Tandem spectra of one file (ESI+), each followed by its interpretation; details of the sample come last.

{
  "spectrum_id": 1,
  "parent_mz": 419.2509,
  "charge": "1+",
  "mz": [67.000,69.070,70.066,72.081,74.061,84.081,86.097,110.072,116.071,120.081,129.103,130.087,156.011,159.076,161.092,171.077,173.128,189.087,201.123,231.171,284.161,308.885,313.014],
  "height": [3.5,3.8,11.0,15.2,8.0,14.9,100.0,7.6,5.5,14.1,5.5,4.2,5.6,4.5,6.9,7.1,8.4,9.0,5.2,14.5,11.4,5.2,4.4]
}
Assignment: Ion C18H35N4O7+, likely [M+H]+ of C18H34N4O7; structure open. Observed at 2.1 min.
Possible structures for C18H34N4O7 [M+H]+ (probability): CC(C)CC(NC(=O)C(CO)NC(=O)C(N)C(C)O)C(=O)NC(C(=O)O)C(C)C (in silico) 6%; CCC(C)C(NC(=O)C(CO)NC(=O)C(N)C(C)O)C(=O)NC(C(=O)O)C(C)C (in silico) 5%; none of these 89%
Peak assignments: m/z 70.066 C4H8N+; m/z 72.081 C4H10N+; m/z 74.061 C3H8NO+; m/z 84.081 C5H10N+; m/z 86.097 C5H12N+; m/z 110.072 C5H8N3+; m/z 116.071 C5H10NO2+; m/z 120.081 C8H10N+; m/z 129.103 C6H13N2O+; m/z 130.087 C6H12NO2+; m/z 159.076 C6H11N2O3+; m/z 161.092 C6H13N2O3+; m/z 171.077 C7H11N2O3+; m/z 173.128 C8H17N2O2+; m/z 189.087 C7H13N2O4+; m/z 201.123 C9H17N2O3+; m/z 231.171 C11H23N2O3+; m/z 284.161 C13H22N3O4+

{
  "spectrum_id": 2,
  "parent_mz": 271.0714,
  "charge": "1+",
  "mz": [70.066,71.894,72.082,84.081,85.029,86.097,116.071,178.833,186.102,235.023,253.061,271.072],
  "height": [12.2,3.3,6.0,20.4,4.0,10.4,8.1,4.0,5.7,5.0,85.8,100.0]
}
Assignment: Tentative composition C14H11N2O4+. Observed at 2.0 min.
Peak assignments: m/z 85.029 C4H5O2+; m/z 253.061 C14H9N2O3+ (H2O lost); m/z 271.072 C14H11N2O4+ precursor

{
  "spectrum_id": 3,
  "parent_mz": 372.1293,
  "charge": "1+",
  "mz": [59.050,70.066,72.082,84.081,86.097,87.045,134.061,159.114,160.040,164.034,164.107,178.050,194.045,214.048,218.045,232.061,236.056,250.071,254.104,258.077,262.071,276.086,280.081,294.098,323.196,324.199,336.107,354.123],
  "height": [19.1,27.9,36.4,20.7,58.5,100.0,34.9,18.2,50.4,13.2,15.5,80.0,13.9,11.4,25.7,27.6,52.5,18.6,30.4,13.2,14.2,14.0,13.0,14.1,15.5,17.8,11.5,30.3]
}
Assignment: Ion C16H22NO9+, likely [M+H]+ of C16H21NO9; structure open. Observed at 2.1 min.
Peak assignments: m/z 59.050 C3H7O+; m/z 70.066 C4H8N+; m/z 72.082 C4H10N+; m/z 84.081 C5H10N+; m/z 86.097 C5H12N+; m/z 87.045 C4H7O2+; m/z 134.061 C8H8NO+; m/z 160.040 C9H6NO2+; m/z 164.034 C8H6NO3+; m/z 164.107 C10H14NO+; m/z 178.050 C9H8NO3+; m/z 194.045 C9H8NO4+; m/z 214.048 C9H10O6+•; m/z 236.056 C11H10NO5+; m/z 250.071 C12H12NO5+; m/z 254.104 C12H16NO5+; m/z 258.077 C14H12NO4+; m/z 262.071 C13H12NO5+; m/z 294.098 C14H16NO6+ (C2H6O3 lost); m/z 336.107 C16H18NO7+ (2 H2O lost)

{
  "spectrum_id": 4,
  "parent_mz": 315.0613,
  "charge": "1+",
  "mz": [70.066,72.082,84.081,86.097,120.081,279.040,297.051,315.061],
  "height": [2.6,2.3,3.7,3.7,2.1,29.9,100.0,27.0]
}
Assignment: Ion C15H11N2O6+, likely [M+H]+ of C15H10N2O6; structure open. Observed at 2.0 min.
Peak assignments: m/z 297.051 C15H9N2O5+ (H2O lost); m/z 315.061 C15H11N2O6+ precursor

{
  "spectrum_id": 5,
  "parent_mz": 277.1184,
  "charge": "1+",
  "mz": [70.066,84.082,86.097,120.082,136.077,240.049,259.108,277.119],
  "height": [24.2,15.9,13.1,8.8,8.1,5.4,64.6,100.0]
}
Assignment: The ion is C14H17N2O4+. Likely class: Carboxylic acids and derivatives. Observed at 2.1 min.
Possible structures for C14H16N2O4 [M+H]+ (probability): 3-(5-benzyl-3,6-dioxopiperazin-2-yl)propanoic acid, O=C(O)CCC1NC(=O)C(Cc2ccccc2)NC1=O 14%; none of these 86%
Peak assignments: m/z 70.066 C4H8N+; m/z 84.082 C5H10N+; m/z 86.097 C5H12N+; m/z 120.082 C8H10N+; m/z 136.077 C8H10NO+; m/z 259.108 C14H15N2O3+ (H2O lost); m/z 277.119 C14H17N2O4+ precursor

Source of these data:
Sample origin: Homo sapiens
Instrument: Q Exactive
Study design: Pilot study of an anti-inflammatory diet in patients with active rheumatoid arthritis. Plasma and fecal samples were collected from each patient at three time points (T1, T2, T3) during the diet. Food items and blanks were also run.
Sample metadata: clinical group: rheumatoid arthritis; extract: methanol-water (1:1); material: feces; treatment: anti-inflammatory diet; time: visit T2; method: C18 reverse phase, ESI positive, Q Exactive
Project: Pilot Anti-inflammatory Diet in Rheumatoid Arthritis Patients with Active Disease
Tags: rheumatoid arthritis, diet
